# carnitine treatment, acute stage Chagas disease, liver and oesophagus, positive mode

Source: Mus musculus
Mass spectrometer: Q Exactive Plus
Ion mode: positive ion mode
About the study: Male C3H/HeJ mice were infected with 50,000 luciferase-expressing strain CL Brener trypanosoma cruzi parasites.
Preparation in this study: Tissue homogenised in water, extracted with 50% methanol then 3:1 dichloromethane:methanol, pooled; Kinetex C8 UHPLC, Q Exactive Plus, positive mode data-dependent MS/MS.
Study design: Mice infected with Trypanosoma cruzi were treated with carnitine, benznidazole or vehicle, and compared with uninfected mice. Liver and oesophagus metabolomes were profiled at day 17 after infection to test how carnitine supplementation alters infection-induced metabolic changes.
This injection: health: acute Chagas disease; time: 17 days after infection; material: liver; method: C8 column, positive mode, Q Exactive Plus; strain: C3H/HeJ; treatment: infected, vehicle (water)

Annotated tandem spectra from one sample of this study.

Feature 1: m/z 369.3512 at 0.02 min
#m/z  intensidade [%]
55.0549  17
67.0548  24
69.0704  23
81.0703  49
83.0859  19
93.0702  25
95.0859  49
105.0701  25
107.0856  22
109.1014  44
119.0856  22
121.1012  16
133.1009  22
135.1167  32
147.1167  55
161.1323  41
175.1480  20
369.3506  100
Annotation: Composition C27H45+; not identified further. Likely class: Steroids and steroid derivatives. (p = 1.00).
Peaks: 369.3506 = C27H45+ (precursor) | 175.1480 = C13H19+ | 161.1323 = C12H17+ | 147.1167 = C11H15+ | 135.1167 = C10H15+ | 133.1009 = C10H13+ | 121.1012 = C9H13+ | 119.0856 = C9H11+ | 109.1014 = C8H13+ | 107.0856 = C8H11+ | 105.0701 = C8H9+ | 95.0859 = C7H11+ | 93.0702 = C7H9+ | 83.0859 = C6H11+ | 81.0703 = C6H9+ | 69.0704 = C5H9+ | 67.0548 = C5H7+ | 55.0549 = C4H7+

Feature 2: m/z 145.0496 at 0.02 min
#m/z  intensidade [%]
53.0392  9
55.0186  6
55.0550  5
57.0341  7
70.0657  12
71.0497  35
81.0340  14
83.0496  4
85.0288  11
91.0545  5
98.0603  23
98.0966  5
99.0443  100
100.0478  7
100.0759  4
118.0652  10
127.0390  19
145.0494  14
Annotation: Best formula C6H8O4 as [M+H]+; not identified further.
Peaks: 145.0494 = C6H9O4+ (precursor) | 127.0390 = C6H7O3+ (H2O lost) | 99.0443 = C5H7O2+ (CH2O2 lost) | 85.0288 = C4H5O2+ (C2H4O2 lost) | 81.0340 = C5H5O+ (CH2O2 + H2O lost) | 71.0497 = C4H7O+ (C2H2O3 lost) | 57.0341 = C3H5O+ (C3H4O3 lost) | 55.0550 = C4H7+ (C2H2O4 lost) | 55.0186 = C3H3O+ (C3H6O3 lost) | 53.0392 = C4H5+ (C2H4O4 lost)

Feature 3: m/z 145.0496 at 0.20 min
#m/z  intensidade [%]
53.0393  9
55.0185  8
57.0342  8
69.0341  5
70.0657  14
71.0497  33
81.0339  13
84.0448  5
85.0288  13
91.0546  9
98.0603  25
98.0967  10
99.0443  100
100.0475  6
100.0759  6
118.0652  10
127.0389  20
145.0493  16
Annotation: Ion C6H9O4+; neutral C6H8O4, RDBE 3; structure open.
Peaks: 145.0493 = C6H9O4+ (precursor) | 127.0389 = C6H7O3+ (H2O lost) | 99.0443 = C5H7O2+ (CH2O2 lost) | 85.0288 = C4H5O2+ (C2H4O2 lost) | 81.0339 = C5H5O+ (CH2O2 + H2O lost) | 71.0497 = C4H7O+ (C2H2O3 lost) | 69.0341 = C4H5O+ (C2H4O3 lost) | 57.0342 = C3H5O+ (C3H4O3 lost) | 55.0185 = C3H3O+ (C3H6O3 lost) | 53.0393 = C4H5+ (C2H4O4 lost)

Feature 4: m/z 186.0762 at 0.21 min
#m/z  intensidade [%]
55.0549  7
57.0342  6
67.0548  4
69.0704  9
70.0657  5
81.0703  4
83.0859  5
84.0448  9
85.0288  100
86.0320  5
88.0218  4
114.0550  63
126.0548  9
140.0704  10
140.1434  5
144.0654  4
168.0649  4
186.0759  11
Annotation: Composition C8H12NO4+; not identified further. (p = 0.99).
Peaks: 186.0759 = C8H12NO4+ (precursor) | 144.0654 = C6H10NO3+ (C2H2O lost) | 140.0704 = C7H10NO2+ (CH2O2 lost) | 126.0548 = C6H8NO2+ (C2H4O2 lost) | 114.0550 = C5H8NO2+ (C3H4O2 lost) | 85.0288 = C4H5O2+ | 84.0448 = C4H6NO+ | 83.0859 = C6H11+ | 70.0657 = C4H8N+ | 69.0704 = C5H9+ | 67.0548 = C5H7+ | 57.0342 = C3H5O+ | 55.0549 = C4H7+

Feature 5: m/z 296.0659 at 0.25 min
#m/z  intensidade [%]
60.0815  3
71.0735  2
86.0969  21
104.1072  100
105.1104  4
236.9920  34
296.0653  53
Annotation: Best structure, with high confidence: Glycero-3-phosphocholine, C[N+](C)(C)CCOP(=O)([O-])OCC(O)CO (C8H20NO6P, [M+K]+). Likely class: Glycerophospholipids. (p = 0.95).
Candidates for C8H20NO6P [M+K]+, with the chance of each: 95% Glycero-3-phosphocholine, C[N+](C)(C)CCOP(=O)([O-])OCC(O)CO | 5% not listed
Peaks: 296.0653 = C8H20KNO6P+ (precursor) | 236.9920 = C5H11KO6P+ (*CCOP(=O)([O-])OCC(O)CO) | 104.1072 = C5H14NO+ choline | 86.0969 = C5H12N+

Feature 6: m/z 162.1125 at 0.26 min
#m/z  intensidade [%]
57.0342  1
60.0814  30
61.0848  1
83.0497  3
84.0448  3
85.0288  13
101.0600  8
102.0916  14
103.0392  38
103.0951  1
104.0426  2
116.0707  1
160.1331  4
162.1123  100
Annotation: Composition C7H16NO3+; not identified further. Likely class: Organonitrogen compounds. (p = 1.00).
Peaks: 162.1123 = C7H16NO3+ (precursor) | 103.0392 = C4H7O3+ (C3H9N lost) | 102.0916 = C5H12NO+ (C2H4O2 lost) | 101.0600 = C5H9O2+ (C2H7NO lost) | 85.0288 = C4H5O2+ (C3H11NO lost) | 84.0448 = C4H6NO+ (C3H10O2 lost) | 83.0497 = C5H7O+ (C2H9NO2 lost) | 60.0814 = C3H10N+

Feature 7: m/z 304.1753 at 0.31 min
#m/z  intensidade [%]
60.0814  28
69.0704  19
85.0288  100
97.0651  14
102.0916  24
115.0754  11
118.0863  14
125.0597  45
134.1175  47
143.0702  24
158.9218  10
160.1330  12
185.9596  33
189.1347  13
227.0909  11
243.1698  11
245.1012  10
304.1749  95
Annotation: [M+H]+ of CAR 7:1;O2, C14H25NO6 (rule-based lipid annotation).
Peaks: 304.1749 = C14H26NO6+ (precursor) | 227.0909 = C11H15O5+ (C3H11NO lost) | 160.1330 = C8H18NO2+ | 143.0702 = C7H11O3+ | 134.1175 = C6H16NO2+ | 125.0597 = C7H9O2+ | 118.0863 = C5H12NO2+ | 115.0754 = C6H11O2+ | 102.0916 = C5H12NO+ | 97.0651 = C6H9O+ | 85.0288 = C4H5O2+ | 69.0704 = C5H9+ | 60.0814 = C3H10N+

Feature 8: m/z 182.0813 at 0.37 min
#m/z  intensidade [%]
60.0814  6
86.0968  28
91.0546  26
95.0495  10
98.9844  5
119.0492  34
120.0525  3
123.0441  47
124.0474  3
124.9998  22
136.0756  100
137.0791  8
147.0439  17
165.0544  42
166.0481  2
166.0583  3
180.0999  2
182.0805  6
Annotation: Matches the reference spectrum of Tyrosine. Formula C9H11NO3, ion [M+H]+, structure NC(Cc1ccc(O)cc1)C(=O)O. Compound class: Carboxylic acids and derivatives.
Peaks: 182.0805 = C9H12NO3+ (precursor) | 165.0544 = C9H9O3+ (NH3 lost) | 147.0439 = C9H7O2+ (H2O + NH3 lost) | 136.0756 = C8H10NO+ (CH2O2 lost) | 123.0441 = C7H7O2+ (C2H5NO lost) | 119.0492 = C8H7O+ (CH5NO2 lost) | 95.0495 = C6H7O+ (C3H5NO2 lost) | 91.0546 = C7H7+ (C2H5NO3 lost)

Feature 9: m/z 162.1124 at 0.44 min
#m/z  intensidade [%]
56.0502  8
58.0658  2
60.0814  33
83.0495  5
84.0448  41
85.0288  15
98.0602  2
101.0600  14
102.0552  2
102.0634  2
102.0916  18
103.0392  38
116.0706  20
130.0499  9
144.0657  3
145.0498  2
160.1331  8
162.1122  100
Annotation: Composition C7H16NO3+; not identified further. Likely class: Organonitrogen compounds. (p = 1.00).
Peaks: 162.1122 = C7H16NO3+ (precursor) | 116.0706 = C5H10NO2+ (C2H6O lost) | 103.0392 = C4H7O3+ (C3H9N lost) | 102.0916 = C5H12NO+ (C2H4O2 lost) | 102.0552 = C4H8NO2+ (C3H8O lost) | 101.0600 = C5H9O2+ (C2H7NO lost) | 98.0602 = C5H8NO+ (C2H8O2 lost) | 85.0288 = C4H5O2+ (C3H11NO lost) | 84.0448 = C4H6NO+ (C3H10O2 lost) | 83.0495 = C5H7O+ (C2H9NO2 lost) | 60.0814 = C3H10N+ | 58.0658 = C3H8N+ | 56.0502 = C3H6N+

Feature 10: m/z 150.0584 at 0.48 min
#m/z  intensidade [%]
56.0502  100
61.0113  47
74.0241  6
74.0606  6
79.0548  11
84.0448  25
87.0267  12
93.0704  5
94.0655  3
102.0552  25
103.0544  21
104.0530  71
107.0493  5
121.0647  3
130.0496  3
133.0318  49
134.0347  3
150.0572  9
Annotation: C5H11NO2S, seen as [M+H]+. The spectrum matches Methionine, O=C(O)C(N)CCSC (MSI level 2). (Carboxylic acids and derivatives).
Peaks: 150.0572 = C5H12NO2S+ (precursor) | 133.0318 = C5H9O2S+ (NH3 lost) | 104.0530 = C4H10NS+ (CH2O2 lost) | 102.0552 = C4H8NO2+ (CH4S lost) | 87.0267 = C4H7S+ (CH5NO2 lost) | 84.0448 = C4H6NO+ (CH6OS lost) | 74.0606 = C3H8NO+ (C2H4OS lost) | 74.0241 = C2H4NO2+ (C3H8S lost) | 61.0113 = C2H5S+ (C3H7NO2 lost) | 56.0502 = C3H6N+ (C2H6O2S lost)

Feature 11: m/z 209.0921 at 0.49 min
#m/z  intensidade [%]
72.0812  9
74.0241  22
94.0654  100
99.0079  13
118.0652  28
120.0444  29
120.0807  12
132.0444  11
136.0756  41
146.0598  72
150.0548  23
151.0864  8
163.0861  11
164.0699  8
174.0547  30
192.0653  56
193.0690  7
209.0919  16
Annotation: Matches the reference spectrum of Kynurenine. Formula C10H12N2O3, ion [M+H]+, structure C(N)(CC(=O)c1ccccc1N)C(=O)O. Belongs to Organic oxygen compounds > Organooxygen compounds.
Peaks: 209.0919 = C10H13N2O3+ (precursor) | 192.0653 = C10H10NO3+ (NH3 lost) | 174.0547 = C10H8NO2+ (H2O + NH3 lost) | 163.0861 = C9H11N2O+ (CH2O2 lost) | 150.0548 = C8H8NO2+ (C2H5NO lost) | 146.0598 = C9H8NO+ (CH5NO2 lost) | 136.0756 = C8H10NO+ (*CC(=O)c1ccccc1N) | 132.0444 = C8H6NO+ (C2H7NO2 lost) | 120.0444 = C7H6NO+ (*C(=O)c1ccccc1N) | 118.0652 = C8H8N+ (C2H5NO3 lost) | 99.0079 = C4H3O3+ | 94.0654 = C6H8N+ (*c1ccccc1N) | 74.0241 = C2H4NO2+

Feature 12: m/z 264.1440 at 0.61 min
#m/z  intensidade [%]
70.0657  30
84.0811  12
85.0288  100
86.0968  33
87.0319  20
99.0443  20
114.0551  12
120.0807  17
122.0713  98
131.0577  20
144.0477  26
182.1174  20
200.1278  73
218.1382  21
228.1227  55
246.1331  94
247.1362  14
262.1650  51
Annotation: Level 3: CAR 4:0;O2 | C11H21NO6 | [M+H]+.
Peaks: 246.1331 = C11H20NO5+ (H2O lost) | 228.1227 = C11H18NO4+ (2 H2O lost) | 218.1382 = C10H20NO4+ (CH2O2 lost) | 200.1278 = C10H18NO3+ (CH2O2 + H2O lost) | 182.1174 = C10H16NO2+ (CH6O4 lost) | 120.0807 = C8H10N+ | 114.0551 = C5H8NO2+ | 99.0443 = C5H7O2+ | 86.0968 = C5H12N+ | 85.0288 = C4H5O2+ | 84.0811 = C5H10N+ | 70.0657 = C4H8N+

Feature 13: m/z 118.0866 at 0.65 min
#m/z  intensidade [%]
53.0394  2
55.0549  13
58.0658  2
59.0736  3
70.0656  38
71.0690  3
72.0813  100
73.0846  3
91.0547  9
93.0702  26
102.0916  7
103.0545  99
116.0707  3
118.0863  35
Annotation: Composition C5H12NO2+; not identified further. Likely class: Carboxylic acids and derivatives. (p = 1.00).
Peaks: 118.0863 = C5H12NO2+ (precursor) | 72.0813 = C4H10N+ (CH2O2 lost) | 70.0656 = C4H8N+ (CH4O2 lost) | 55.0549 = C4H7+ (CH5NO2 lost)

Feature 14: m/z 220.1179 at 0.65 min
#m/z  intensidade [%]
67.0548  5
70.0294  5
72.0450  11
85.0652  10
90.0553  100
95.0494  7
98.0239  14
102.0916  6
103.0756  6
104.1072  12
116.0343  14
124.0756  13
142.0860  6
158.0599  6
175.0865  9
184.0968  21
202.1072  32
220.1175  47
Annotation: Level 2: pantothenic acid | C9H17NO5 | [M+H]+ | CC(C)(CO)C(O)C(=O)NCCC(=O)O. Compound class: Organic oxygen compounds > Organooxygen compounds.
Peaks: 220.1175 = C9H18NO5+ (precursor) | 202.1072 = C9H16NO4+ (H2O lost) | 184.0968 = C9H14NO3+ (2 H2O lost) | 142.0860 = C7H12NO2+ (C2H6O3 lost) | 124.0756 = C7H10NO+ (C2H8O4 lost) | 116.0343 = C4H6NO3+ (*C(=O)NCCC(=O)O) | 103.0756 = C5H11O2+ (*C(O)C(C)(C)CO) | 98.0239 = C4H4NO2+ | 95.0494 = C6H7O+ | 90.0553 = C3H8NO2+ | 85.0652 = C5H9O+ | 72.0450 = C3H6NO+ | 70.0294 = C3H4NO+ | 67.0548 = C5H7+

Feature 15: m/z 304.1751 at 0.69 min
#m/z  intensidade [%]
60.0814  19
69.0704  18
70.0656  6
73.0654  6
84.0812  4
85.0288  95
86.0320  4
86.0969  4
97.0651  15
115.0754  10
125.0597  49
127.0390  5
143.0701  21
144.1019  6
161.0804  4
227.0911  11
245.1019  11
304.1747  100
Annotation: Level 3: CAR 7:1;O2 | C14H25NO6 | [M+H]+.
Peaks: 304.1747 = C14H26NO6+ (precursor) | 245.1019 = C11H17O6+ (C3H9N lost) | 227.0911 = C11H15O5+ (C3H11NO lost) | 161.0804 = C7H13O4+ | 144.1019 = C7H14NO2+ | 143.0701 = C7H11O3+ | 127.0390 = C6H7O3+ | 125.0597 = C7H9O2+ | 115.0754 = C6H11O2+ | 97.0651 = C6H9O+ | 85.0288 = C4H5O2+ | 84.0812 = C5H10N+ | 73.0654 = C4H9O+ | 70.0656 = C4H8N+ | 69.0704 = C5H9+ | 60.0814 = C3H10N+

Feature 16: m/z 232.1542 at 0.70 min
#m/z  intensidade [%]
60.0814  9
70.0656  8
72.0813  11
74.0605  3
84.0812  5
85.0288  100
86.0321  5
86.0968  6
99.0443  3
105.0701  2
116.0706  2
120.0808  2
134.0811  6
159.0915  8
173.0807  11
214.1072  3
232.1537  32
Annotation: CAR 4:0, C11H21NO4, [M+H]+; acylcarnitine by its class-specific fragments.
Peaks: 232.1537 = C11H22NO4+ (precursor) | 173.0807 = C8H13O4+ (C3H9N lost) | 134.0811 = C5H12NO3+ (C6H10O lost) | 86.0968 = C5H12N+ | 85.0288 = C4H5O2+ | 84.0812 = C5H10N+ | 72.0813 = C4H10N+ | 70.0656 = C4H8N+ | 60.0814 = C3H10N+

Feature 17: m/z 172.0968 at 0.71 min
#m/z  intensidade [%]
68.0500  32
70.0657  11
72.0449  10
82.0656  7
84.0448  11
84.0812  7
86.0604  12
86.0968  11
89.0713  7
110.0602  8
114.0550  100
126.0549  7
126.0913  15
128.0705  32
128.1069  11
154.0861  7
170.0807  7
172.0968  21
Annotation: C8H14NO3+; most likely C8H13NO3 as [M+H]+. No structure assigned. (p = 0.84).
Candidates for C8H13NO3 [M+H]+, with the chance of each: 12% CC(=O)CC1CCC(C(=O)O)N1 (in silico) | 88% not listed
Peaks: 172.0968 = C8H14NO3+ (precursor) | 154.0861 = C8H12NO2+ (H2O lost) | 128.1069 = C7H14NO+ (CO2 lost) | 128.0705 = C6H10NO2+ (C2H4O lost) | 126.0913 = C7H12NO+ (CH2O2 lost) | 126.0549 = C6H8NO2+ (C2H6O lost) | 114.0550 = C5H8NO2+ (C3H6O lost) | 110.0602 = C6H8NO+ (C2H6O2 lost) | 86.0968 = C5H12N+ (C3H2O3 lost) | 86.0604 = C4H8NO+ (C4H6O2 lost) | 84.0812 = C5H10N+ (C3H4O3 lost) | 84.0448 = C4H6NO+ (C4H8O2 lost) | 82.0656 = C5H8N+ (C3H6O3 lost) | 72.0449 = C3H6NO+ | 70.0657 = C4H8N+ | 68.0500 = C4H6N+

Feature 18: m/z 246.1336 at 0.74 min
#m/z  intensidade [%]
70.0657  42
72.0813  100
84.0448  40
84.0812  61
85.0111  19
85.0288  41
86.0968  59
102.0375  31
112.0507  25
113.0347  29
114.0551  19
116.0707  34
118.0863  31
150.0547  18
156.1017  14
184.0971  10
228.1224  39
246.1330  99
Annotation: [M+H]+ of CAR 4:1;O, C11H19NO5 (rule-based lipid annotation).
Peaks: 246.1330 = C11H20NO5+ (precursor) | 184.0971 = C9H14NO3+ (C2H6O2 lost) | 156.1017 = C8H14NO2+ (C3H6O3 lost) | 150.0547 = C8H8NO2+ (C3H12O3 lost) | 118.0863 = C5H12NO2+ | 116.0707 = C5H10NO2+ | 114.0551 = C5H8NO2+ | 86.0968 = C5H12N+ | 85.0288 = C4H5O2+ | 84.0812 = C5H10N+ | 84.0448 = C4H6NO+ | 72.0813 = C4H10N+ | 70.0657 = C4H8N+

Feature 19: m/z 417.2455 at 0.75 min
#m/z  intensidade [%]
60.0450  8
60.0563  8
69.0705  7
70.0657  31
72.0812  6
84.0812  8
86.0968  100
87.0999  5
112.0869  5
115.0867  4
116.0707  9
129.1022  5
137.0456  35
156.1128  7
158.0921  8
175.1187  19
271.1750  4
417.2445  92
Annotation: C17H33N6O6+; most likely C17H32N6O6 as [M+H]+. No structure assigned. Likely class: Polypeptides. (p = 0.97).
Peaks: 417.2445 = C17H33N6O6+ (precursor) | 175.1187 = C6H15N4O2+ | 158.0921 = C6H12N3O2+ | 156.1128 = C7H14N3O+ | 129.1022 = C6H13N2O+ | 116.0707 = C5H10NO2+ | 112.0869 = C5H10N3+ | 86.0968 = C5H12N+ | 84.0812 = C5H10N+ | 72.0812 = C4H10N+ | 70.0657 = C4H8N+ | 69.0705 = C5H9+ | 60.0450 = C2H6NO+

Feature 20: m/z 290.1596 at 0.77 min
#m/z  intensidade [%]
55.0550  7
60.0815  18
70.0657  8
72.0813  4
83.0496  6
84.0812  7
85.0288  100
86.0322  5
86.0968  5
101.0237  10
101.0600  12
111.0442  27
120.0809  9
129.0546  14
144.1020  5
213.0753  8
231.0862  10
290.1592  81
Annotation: Lipid: CAR 6:1;O2 (C13H23NO6, [M+H]+).
Peaks: 290.1592 = C13H24NO6+ (precursor) | 231.0862 = C10H15O6+ (C3H9N lost) | 213.0753 = C10H13O5+ (C3H11NO lost) | 144.1020 = C7H14NO2+ | 129.0546 = C6H9O3+ | 120.0809 = C8H10N+ | 111.0442 = C6H7O2+ | 101.0600 = C5H9O2+ | 101.0237 = C4H5O3+ | 86.0968 = C5H12N+ | 85.0288 = C4H5O2+ | 84.0812 = C5H10N+ | 83.0496 = C5H7O+ | 70.0657 = C4H8N+ | 60.0815 = C3H10N+ | 55.0550 = C4H7+

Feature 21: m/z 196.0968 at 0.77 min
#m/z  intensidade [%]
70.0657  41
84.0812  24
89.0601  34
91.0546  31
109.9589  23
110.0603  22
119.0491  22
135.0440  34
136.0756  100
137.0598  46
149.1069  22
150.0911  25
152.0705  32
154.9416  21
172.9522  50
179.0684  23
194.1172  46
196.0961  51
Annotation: Composition C10H14NO3+; not identified further. (p = 0.99).
Candidates for C10H13NO3 [M+H]+, with the chance of each: 28% Tyrosine methyl ester, COC(=O)C(N)Cc1ccc(O)cc1 | 72% not listed
Peaks: 196.0961 = C10H14NO3+ (precursor) | 152.0705 = C8H10NO2+ (C2H4O lost) | 150.0911 = C9H12NO+ (CH2O2 lost) | 137.0598 = C8H9O2+ (C2H5NO lost) | 136.0756 = C8H10NO+ (C2H4O2 lost) | 135.0440 = C8H7O2+ (C2H7NO lost) | 119.0491 = C8H7O+ (C2H7NO2 lost) | 110.0603 = C6H8NO+ (C4H6O2 lost) | 91.0546 = C7H7+ | 89.0601 = C4H9O2+ | 84.0812 = C5H10N+ | 70.0657 = C4H8N+

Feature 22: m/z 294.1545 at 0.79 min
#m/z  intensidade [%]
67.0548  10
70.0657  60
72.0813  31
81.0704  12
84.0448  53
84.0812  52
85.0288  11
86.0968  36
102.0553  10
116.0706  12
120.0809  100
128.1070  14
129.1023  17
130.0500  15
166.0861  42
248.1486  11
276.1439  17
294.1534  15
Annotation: Composition C12H24NO7+; not identified further. (p = 0.98).
Peaks: 294.1534 = C12H24NO7+ (precursor) | 276.1439 = C12H22NO6+ (H2O lost) | 166.0861 = C9H12NO2+ | 130.0500 = C5H8NO3+ | 128.1070 = C7H14NO+ | 120.0809 = C8H10N+ | 116.0706 = C5H10NO2+ | 102.0553 = C4H8NO2+ | 86.0968 = C5H12N+ | 85.0288 = C4H5O2+ | 84.0812 = C5H10N+ | 84.0448 = C4H6NO+ | 81.0704 = C6H9+ | 72.0813 = C4H10N+ | 70.0657 = C4H8N+ | 67.0548 = C5H7+

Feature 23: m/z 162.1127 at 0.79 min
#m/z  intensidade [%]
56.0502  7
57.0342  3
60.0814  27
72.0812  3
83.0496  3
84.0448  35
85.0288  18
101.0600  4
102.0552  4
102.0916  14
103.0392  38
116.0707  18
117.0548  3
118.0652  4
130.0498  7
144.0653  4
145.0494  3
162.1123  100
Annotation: Composition C7H16NO3+; not identified further. (p = 1.00).
Peaks: 162.1123 = C7H16NO3+ (precursor) | 117.0548 = C5H9O3+ (C2H7N lost) | 116.0707 = C5H10NO2+ (C2H6O lost) | 103.0392 = C4H7O3+ (C3H9N lost) | 102.0916 = C5H12NO+ (C2H4O2 lost) | 102.0552 = C4H8NO2+ (C3H8O lost) | 101.0600 = C5H9O2+ (C2H7NO lost) | 85.0288 = C4H5O2+ (C3H11NO lost) | 84.0448 = C4H6NO+ (C3H10O2 lost) | 83.0496 = C5H7O+ (C2H9NO2 lost) | 72.0812 = C4H10N+ (C3H6O3 lost) | 60.0814 = C3H10N+ | 57.0342 = C3H5O+ | 56.0502 = C3H6N+

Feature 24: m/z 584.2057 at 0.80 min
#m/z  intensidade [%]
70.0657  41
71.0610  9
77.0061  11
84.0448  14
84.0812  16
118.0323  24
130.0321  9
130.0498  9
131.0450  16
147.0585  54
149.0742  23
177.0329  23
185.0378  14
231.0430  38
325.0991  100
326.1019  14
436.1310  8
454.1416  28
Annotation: C21H38N5O10S2+; most likely C21H37N5O10S2 as [M+H]+. No structure assigned. (p = 0.95).
Candidates for C21H37N5O10S2 [M+H]+, with the chance of each: 23% CC(C)(CO)C(O)C(=O)NCCC(=O)NCCSSCC(NC(=O)CCC(N)C(=O)O)C(=O)NCC(=O)O (in silico) | 77% not listed
Peaks: 325.0991 = C9H17N4O9+ | 185.0378 = C7H9N2O2S+ | 177.0329 = C5H9N2O3S+ | 149.0742 = C5H13N2OS+ | 147.0585 = C5H11N2OS+ | 131.0450 = C4H7N2O3+ | 130.0498 = C5H8NO3+ | 130.0321 = C5H8NOS+ | 118.0323 = C4H8NOS+ | 84.0812 = C5H10N+ | 84.0448 = C4H6NO+ | 77.0061 = C2H5OS+ | 71.0610 = C3H7N2+ | 70.0657 = C4H8N+

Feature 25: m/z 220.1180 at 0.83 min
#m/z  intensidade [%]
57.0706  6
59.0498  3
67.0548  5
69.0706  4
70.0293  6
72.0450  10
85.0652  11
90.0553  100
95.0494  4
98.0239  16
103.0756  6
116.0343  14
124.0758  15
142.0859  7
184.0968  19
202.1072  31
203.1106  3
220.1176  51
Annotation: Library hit: pantothenic acid; C9H17NO5; [M+H]+; C(O)C(C)(C)C(O)C(=O)NCCC(=O)O.
Peaks: 220.1176 = C9H18NO5+ (precursor) | 202.1072 = C9H16NO4+ (H2O lost) | 184.0968 = C9H14NO3+ (2 H2O lost) | 142.0859 = C7H12NO2+ (C2H6O3 lost) | 124.0758 = C7H10NO+ (C2H8O4 lost) | 116.0343 = C4H6NO3+ (*C(=O)NCCC(=O)O) | 103.0756 = C5H11O2+ (*C(O)C(C)(C)CO) | 98.0239 = C4H4NO2+ | 95.0494 = C6H7O+ | 90.0553 = C3H8NO2+ | 85.0652 = C5H9O+ | 72.0450 = C3H6NO+ | 70.0293 = C3H4NO+ | 69.0706 = C5H9+ | 67.0548 = C5H7+ | 59.0498 = C3H7O+ | 57.0706 = C4H9+

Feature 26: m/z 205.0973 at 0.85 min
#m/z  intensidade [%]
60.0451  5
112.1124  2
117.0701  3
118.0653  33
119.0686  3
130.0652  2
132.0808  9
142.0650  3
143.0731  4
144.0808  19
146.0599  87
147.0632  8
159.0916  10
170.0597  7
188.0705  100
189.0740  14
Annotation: [M+H]+ of Tryptophan (C11H12N2O2); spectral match. c12ccccc1[nH]cc2CC(N)C(=O)O The isomer O=C(O)CNCc1c[nH]c2ccccc12 fits about as well. (Organoheterocyclic compounds / Indoles and derivatives).
Peaks: 188.0705 = C11H10NO2+ (NH3 lost) | 170.0597 = C11H8NO+ (H2O + NH3 lost) | 159.0916 = C10H11N2+ (CH2O2 lost) | 146.0599 = C9H8NO+ (C2H5NO lost) | 144.0808 = C10H10N+ (CH3NO2 lost) | 142.0650 = C10H8N+ (CH5NO2 lost) | 132.0808 = C9H10N+ (C2H3NO2 lost) | 130.0652 = C9H8N+ (C2H5NO2 lost) | 118.0653 = C8H8N+ (C3H5NO2 lost) | 117.0701 = C9H9+ (C2H4N2O2 lost)

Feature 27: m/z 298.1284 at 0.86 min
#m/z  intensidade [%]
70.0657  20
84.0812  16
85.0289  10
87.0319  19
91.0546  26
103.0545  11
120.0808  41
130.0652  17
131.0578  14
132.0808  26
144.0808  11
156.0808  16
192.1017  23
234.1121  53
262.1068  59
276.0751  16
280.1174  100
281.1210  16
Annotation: C14H20NO6+; most likely C14H19NO6 as [M+H]+. No structure assigned. Likely class: Carboxylic acids and derivatives. (p = 0.88).
Candidates for C14H19NO6 [M+H]+, with the chance of each: 22% O=C(O)C(Cc1ccccc1)NCC(=O)C(O)C(O)CO | 18% O=C(O)C(Cc1ccccc1)NCC1(O)OCC(O)C1O | 3% O=CC(NC(Cc1ccccc1)C(=O)O)C(O)C(O)CO (in silico) | 57% not listed
Peaks: 280.1174 = C14H18NO5+ (H2O lost) | 262.1068 = C14H16NO4+ (2 H2O lost) | 234.1121 = C13H16NO3+ (CH2O2 + H2O lost) | 192.1017 = C11H14NO2+ | 156.0808 = C11H10N+ | 144.0808 = C10H10N+ | 132.0808 = C9H10N+ | 130.0652 = C9H8N+ | 120.0808 = C8H10N+ | 103.0545 = C8H7+ | 91.0546 = C7H7+ | 85.0289 = C4H5O2+ | 84.0812 = C5H10N+ | 70.0657 = C4H8N+

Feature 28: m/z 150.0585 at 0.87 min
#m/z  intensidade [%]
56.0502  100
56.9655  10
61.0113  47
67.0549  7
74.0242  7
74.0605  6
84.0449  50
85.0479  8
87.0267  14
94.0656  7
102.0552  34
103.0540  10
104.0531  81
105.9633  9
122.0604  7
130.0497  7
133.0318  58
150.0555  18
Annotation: [M+H]+ of C5H11NO2S. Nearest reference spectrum Methionine, CSCCC(N)C(=O)O; the fit is partial, so an isomer is as likely. Class: Organic acids and derivatives / Carboxylic acids and derivatives.
Peaks: 133.0318 = C5H9O2S+ (NH3 lost) | 104.0531 = C4H10NS+ (CH2O2 lost) | 102.0552 = C4H8NO2+ (CH4S lost) | 87.0267 = C4H7S+ (CH5NO2 lost) | 84.0449 = C4H6NO+ (CH6OS lost) | 74.0605 = C3H8NO+ (C2H4OS lost) | 74.0242 = C2H4NO2+ (C3H8S lost) | 61.0113 = C2H5S+ (C3H7NO2 lost) | 56.0502 = C3H6N+ (C2H6O2S lost)

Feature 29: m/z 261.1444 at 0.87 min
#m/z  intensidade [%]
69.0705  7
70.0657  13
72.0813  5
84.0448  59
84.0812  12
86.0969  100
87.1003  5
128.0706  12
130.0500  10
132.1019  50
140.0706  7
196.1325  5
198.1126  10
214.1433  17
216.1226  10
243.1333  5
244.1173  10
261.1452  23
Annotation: Formula C11H20N2O5, ion [M+H]+. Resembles gamma-Glutamylleucine (CC(C)CC(NC(=O)CCC(N)C(=O)O)C(=O)O) but not peak for peak; possibly an isomer. Class: Carboxylic acids and derivatives.
Peaks: 261.1452 = C11H21N2O5+ (precursor) | 198.1126 = C10H16NO3+ (CH5NO2 lost) | 132.1019 = C6H14NO2+ | 130.0500 = C5H8NO3+ | 86.0969 = C5H12N+ | 84.0448 = C4H6NO+
